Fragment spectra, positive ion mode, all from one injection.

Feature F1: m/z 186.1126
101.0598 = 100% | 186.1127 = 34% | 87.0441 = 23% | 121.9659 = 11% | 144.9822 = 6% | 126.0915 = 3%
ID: Composition C9H16NO3+; not identified further. Estimated probability 0.99. tR 6.7 min.
Peak formulas, by exact mass: 87.0441 C4H7O2+ (C5H9NO lost); 101.0598 C5H9O2+ (C4H7NO lost); 186.1127 C9H16NO3+ (precursor)

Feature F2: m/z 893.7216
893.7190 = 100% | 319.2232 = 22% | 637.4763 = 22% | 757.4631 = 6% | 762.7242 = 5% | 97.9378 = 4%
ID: Unknown. tR 6.6 min.

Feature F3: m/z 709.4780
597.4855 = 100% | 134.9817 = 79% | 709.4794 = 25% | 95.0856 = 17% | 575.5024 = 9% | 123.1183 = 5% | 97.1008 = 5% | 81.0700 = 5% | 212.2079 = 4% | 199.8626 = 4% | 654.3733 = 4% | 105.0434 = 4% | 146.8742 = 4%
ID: C38H71NaO8P+; most likely C38H71O8P as [M+Na]+. No structure assigned. Estimated probability 0.97. tR 6.6 min.
Ranked candidates for C38H71O8P [M+Na]+: CCCCCC=CCC=CCCCCCCCC(=O)OC(COC(=O)CCCCCCCCCCCCCCC)COP(=O)(O)OC: 0.30; CCCCCC=CCC=CCCCCCCCC(=O)OCC(COP(=O)(O)OC)OC(=O)CCCCCCCCCCCCCCC (in silico): 0.05; CCCCCCC=CCC=CCCCCCCCC(=O)OC(COC(=O)CCCCCCCCCCCCCC)COP(=O)(O)OC: 0.04; CCCCCC=CCC=CCCCCCCCCCC(=O)OC(COC(=O)CCCCCCCCCCCCC)COP(=O)(O)OC: 0.03; none of these: 0.58
Peak formulas, by exact mass: 81.0700 C6H9+; 95.0856 C7H11+; 97.1008 C7H13+; 134.9817 CH5NaO4P+; 709.4794 C38H71NaO8P+ (precursor)

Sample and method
Acquired on: Q-Exactive
Sample metadata: run type: blank
Title: Corn Time Laps II
